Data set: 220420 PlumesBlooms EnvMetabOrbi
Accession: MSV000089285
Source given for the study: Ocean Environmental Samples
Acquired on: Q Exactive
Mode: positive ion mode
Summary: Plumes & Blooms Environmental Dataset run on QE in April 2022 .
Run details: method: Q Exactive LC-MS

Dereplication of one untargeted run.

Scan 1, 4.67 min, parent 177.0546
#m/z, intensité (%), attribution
177.0547, 100.00, C10H9O3+ (precursor)
107.0492, 21.42, C7H7O+
149.0599, 20.57, C9H9O2+
149.0236, 7.38, C8H5O3+
121.0648, 4.32, C8H9O+
135.0442, 4.31, C8H7O2+
79.0545, 3.52, C6H7+
95.0492, 2.56, C6H7O+
93.0700, 1.99, C7H9+
91.0543, 1.90, C7H7+
117.0700, 0.95, 
-> The ion is C10H9O3+. Confidence 1.00.

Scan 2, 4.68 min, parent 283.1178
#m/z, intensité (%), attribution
163.0756, 100.00, C10H11O2+
251.0912, 74.80, C13H15O5+
205.0862, 70.46, C12H13O3+
233.0810, 49.98, C13H13O4+
209.0810, 47.88, C11H13O4+
191.0703, 37.92, C11H11O3+
207.1017, 21.44, C12H15O3+
283.1174, 16.59, C14H19O6+ (precursor)
135.0806, 13.60, C9H11O+
270.0006, 13.37, 
223.0952, 13.07, 
151.0392, 12.08, C8H7O3+
265.1060, 11.99, 
181.0860, 11.02, C10H13O3+
-> The ion is C14H19O6+. Confidence 1.00.

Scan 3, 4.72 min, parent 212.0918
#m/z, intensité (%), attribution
184.0970, 100.00, C9H14NO3+
212.0920, 57.76, C10H14NO4+ (precursor)
124.0758, 37.77, C7H10NO+
156.1022, 23.16, C8H14NO2+
152.0701, 12.05, C8H10NO2+
177.0912, 7.50, 
195.1014, 6.32, 
194.1165, 6.27, 
81.0701, 5.92, C6H9+
152.1066, 5.64, 
138.0912, 5.23, C8H12NO+
180.1020, 5.02, 
109.0648, 4.59, C7H9O+
166.1224, 4.09, 
-> The ion is C10H14NO4+. Confidence 0.99.

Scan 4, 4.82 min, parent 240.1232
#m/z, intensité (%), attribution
162.0914, 100.00, C10H12NO+
222.1127, 92.87, C12H16NO3+
180.1020, 86.87, C10H14NO2+
240.1234, 55.76, C12H18NO4+ (precursor)
208.0968, 16.31, C11H14NO3+
152.1072, 14.44, C9H14NO+
222.0767, 7.90, 
194.1544, 7.51, 
198.0397, 7.10, 
190.0863, 7.09, C11H12NO2+
134.0965, 6.30, C9H12N+
121.0647, 5.88, C8H9O+
133.0760, 5.76, 
108.0811, 5.33, C7H10N+
-> The ion is C12H18NO4+. Confidence 1.00.

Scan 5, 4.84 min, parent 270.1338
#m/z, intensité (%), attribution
196.0968, 100.00, C10H14NO3+
238.1074, 75.59, C12H16NO4+
270.1342, 26.83, C13H20NO5+ (precursor)
235.1329, 18.18, 
154.0863, 15.66, C8H12NO2+
252.1236, 15.16, C13H18NO4+
124.0758, 14.71, C7H10NO+
217.1224, 12.87, 
178.0860, 12.79, C10H12NO2+
253.1066, 12.29, C13H17O5+
210.1122, 11.71, C11H16NO3+
235.0972, 10.36, C13H15O4+
206.0812, 10.21, C11H12NO3+
181.0494, 9.95, C9H9O4+
-> The ion is C13H20NO5+. Confidence 1.00.

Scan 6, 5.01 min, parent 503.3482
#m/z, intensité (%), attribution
503.3493, 100.00, C29H47N2O5+ (precursor)
336.2540, 74.66, C20H34NO3+
150.0914, 15.76, C9H12NO+
318.2437, 13.22, C20H32NO2+
168.1017, 12.35, C9H14NO2+
93.0701, 11.70, C7H9+
105.0703, 8.36, C8H9+
119.0858, 8.26, C9H11+
485.3382, 7.40, C29H45N2O4+
95.0493, 7.28, C6H7O+
233.0815, 6.93, C13H13O4+
79.0544, 6.70, C6H7+
486.1717, 6.63, 
149.0961, 6.49, C10H13O+
-> Tentative composition C29H47N2O5+. Confidence 0.63.

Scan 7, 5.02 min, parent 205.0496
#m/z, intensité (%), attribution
205.0498, 100.00, C11H9O4+ (precursor)
177.0548, 23.28, C10H9O3+
105.0700, 18.62, C8H9+
161.0598, 15.17, C10H9O2+
133.0649, 14.44, C9H9O+
159.0442, 14.22, C10H7O2+
121.0649, 12.60, C8H9O+
131.0493, 12.37, C9H7O+
103.0544, 10.72, C8H7+
187.0392, 8.05, C11H7O3+
149.0599, 7.93, C9H9O2+
93.0700, 7.55, 
145.1011, 5.93, 
91.0542, 4.44, C7H7+
-> The ion is C11H9O4+. Confidence 0.99.

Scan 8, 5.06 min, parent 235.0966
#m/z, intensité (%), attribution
177.0547, 100.00, C10H9O3+
105.0700, 25.93, C8H9+
133.0649, 13.17, C9H9O+
103.0543, 10.17, C8H7+
149.0598, 8.91, C9H9O2+
131.0492, 8.25, C9H7O+
235.0948, 7.77, C13H15O4+ (precursor)
175.0752, 7.67, C11H11O2+
101.0598, 6.57, C5H9O2+
109.0649, 6.56, C7H9O+
147.0806, 5.27, C10H11O+
217.0854, 4.75, C13H13O3+
121.0648, 4.68, C8H9O+
-> The ion is C13H15O4+. Confidence 1.00.

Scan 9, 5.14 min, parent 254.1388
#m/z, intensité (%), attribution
236.1283, 100.00, C13H18NO3+
254.1388, 29.69, C13H20NO4+ (precursor)
176.1070, 14.40, C11H14NO+
162.0914, 14.17, C10H12NO+
204.1021, 8.21, C12H14NO2+
138.0549, 6.67, C7H8NO2+
-> Ion C13H20NO4+, likely [M+H]+ of C13H19NO4; structure open. Confidence 0.98.

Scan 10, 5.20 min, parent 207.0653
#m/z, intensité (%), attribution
165.0548, 100.00, C9H9O3+
207.0654, 26.86, C11H11O4+ (precursor)
161.0599, 12.34, C10H9O2+
137.0598, 7.70, C8H9O2+
133.0649, 6.00, C9H9O+
179.0704, 4.99, C10H11O3+
-> The ion is C11H11O4+. Confidence 1.00.

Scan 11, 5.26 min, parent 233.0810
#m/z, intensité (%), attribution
233.0808, 100.00, C13H13O4+ (precursor)
190.0625, 73.10, C11H10O3+•
162.0676, 27.93, C10H10O2+•
205.0859, 12.78, C12H13O3+
191.0702, 11.69, C11H11O3+
97.0285, 9.77, C5H5O2+
135.0442, 6.23, C8H7O2+
134.0728, 5.91, 
163.0751, 5.55, C10H11O2+
85.0650, 5.11, C5H9O+
187.0752, 5.06, C12H11O2+
131.0854, 5.06, C10H11+
159.0807, 4.82, C11H11O+
173.0599, 4.47, C11H9O2+
-> The ion is C13H13O4+. Confidence 1.00.

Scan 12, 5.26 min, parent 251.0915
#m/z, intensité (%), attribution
233.0811, 100.00, C13H13O4+
190.0625, 20.62, C11H10O3+•
99.0441, 17.08, C5H7O2+
135.0441, 7.73, C8H7O2+
205.0861, 6.35, C12H13O3+
191.0701, 4.65, C11H11O3+
-> [M+H]+ of C13H14O5: Citrinin, CC1=C2C(=COC(C)C2C)C(=O)C(C(=O)O)=C1O. Class: Benzopyrans. Confidence 0.96.
Candidates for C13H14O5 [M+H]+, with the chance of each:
  0.96 Citrinin, CC1=C2C(=COC(C)C2C)C(=O)C(C(=O)O)=C1O
  0.04 something else

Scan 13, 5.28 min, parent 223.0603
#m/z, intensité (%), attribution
181.0497, 100.00, C9H9O4+
163.0391, 23.68, C9H7O3+
223.0604, 21.78, C11H11O5+ (precursor)
149.0236, 8.68, C8H5O3+
161.0599, 7.52, C10H9O2+
105.0700, 5.99, C8H9+
177.0548, 5.53, C10H9O3+
133.0649, 5.00, C9H9O+
-> The ion is C11H11O5+. Confidence 1.00.

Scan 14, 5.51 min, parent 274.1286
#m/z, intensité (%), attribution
225.0760, 100.00, C11H13O5+
193.0496, 76.32, C10H9O4+
257.1021, 47.95, C12H17O6+
243.0865, 32.86, C11H15O6+
207.0653, 31.27, C11H11O4+
121.0649, 26.07, C8H9O+
165.0548, 24.67, C9H9O3+
112.0757, 21.15, 
149.0598, 15.25, C9H9O2+
179.0704, 13.31, C10H11O3+
211.0603, 11.24, C10H11O5+
147.0441, 9.39, C9H7O2+
137.0597, 8.98, C8H9O2+
175.0390, 7.66, C10H7O3+
-> The ion is C12H20NO6+. Confidence 1.00.

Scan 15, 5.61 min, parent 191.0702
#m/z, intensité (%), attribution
191.0704, 100.00, C11H11O3+ (precursor)
107.0492, 13.56, C7H7O+
163.0756, 11.40, C10H11O2+
135.0442, 8.78, C8H7O2+
173.0599, 7.57, C11H9O2+
79.0545, 3.17, C6H7+
135.0805, 3.07, C9H11O+
91.0542, 1.76, C7H7+
145.1012, 1.53, 
131.0855, 1.52, 
107.0856, 1.38, C8H11+
93.0700, 1.27, C7H9+
95.0492, 1.13, C6H7O+
117.0701, 1.04, C9H9+
-> The ion is C11H11O3+. Confidence 0.99.

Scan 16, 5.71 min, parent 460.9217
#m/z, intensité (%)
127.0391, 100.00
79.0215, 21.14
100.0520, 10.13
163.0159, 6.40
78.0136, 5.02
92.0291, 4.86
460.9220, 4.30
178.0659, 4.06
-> Unknown.

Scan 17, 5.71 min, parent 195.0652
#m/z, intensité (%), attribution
135.0441, 100.00, C8H7O2+
135.0805, 19.24, 
195.0657, 17.76, C10H11O4+ (precursor)
149.0963, 12.51, 
123.0441, 9.21, C7H7O2+
177.0909, 8.84, 
153.0546, 8.78, C8H9O3+
107.0856, 8.58, C8H11+
121.0648, 6.92, C8H9O+
79.0545, 6.75, C6H7+
93.0700, 6.49, C7H9+
137.0599, 5.89, C8H9O2+
121.1014, 4.98, 
163.0751, 4.41, 
-> The ion is C10H11O4+. Confidence 1.00.

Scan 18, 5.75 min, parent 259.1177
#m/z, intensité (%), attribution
149.0599, 100.00, C9H9O2+
121.0649, 64.11, C8H9O+
209.0811, 58.98, C11H13O4+
244.1209, 43.14, 
181.0860, 36.50, C10H13O3+
214.1229, 29.10, 
227.0917, 28.25, C11H15O5+
213.1119, 26.54, C11H17O4+
242.1180, 25.07, 
195.0654, 20.87, C10H11O4+
167.0705, 18.41, C9H11O3+
93.0700, 15.14, C7H9+
177.0548, 11.35, C10H9O3+
243.1130, 10.21, 
-> Ion C12H19O6+, likely [M+H]+ of C12H18O6; structure open. Confidence 0.94.

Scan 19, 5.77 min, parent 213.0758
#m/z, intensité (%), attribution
213.0760, 100.00, C10H13O5+ (precursor)
195.0654, 70.12, C10H11O4+
135.0442, 61.33, C8H7O2+
181.0861, 28.69, 
153.0912, 22.67, 
163.0755, 14.45, 
135.0804, 12.65, C9H11O+
153.0549, 9.50, C8H9O3+
121.0649, 8.05, C8H9O+
83.0494, 7.86, C5H7O+
95.0856, 7.76, C7H11+
107.0856, 6.70, C8H11+
123.0441, 6.41, C7H7O2+
195.1013, 4.44, 
-> Ion C10H13O5+, likely [M+H]+ of C10H12O5; structure open. Confidence 0.83.

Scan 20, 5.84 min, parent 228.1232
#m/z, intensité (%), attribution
211.0967, 100.00, C11H15O4+
167.1068, 62.35, C10H15O2+
135.0441, 46.92, C8H7O2+
193.0861, 20.47, C11H13O3+
196.1333, 16.33, 
178.1228, 9.97, 
109.0648, 5.91, C7H9O+
179.0706, 4.60, C10H11O3+
161.0601, 4.53, C10H9O2+
-> The ion is C11H18NO4+. Confidence 1.00.
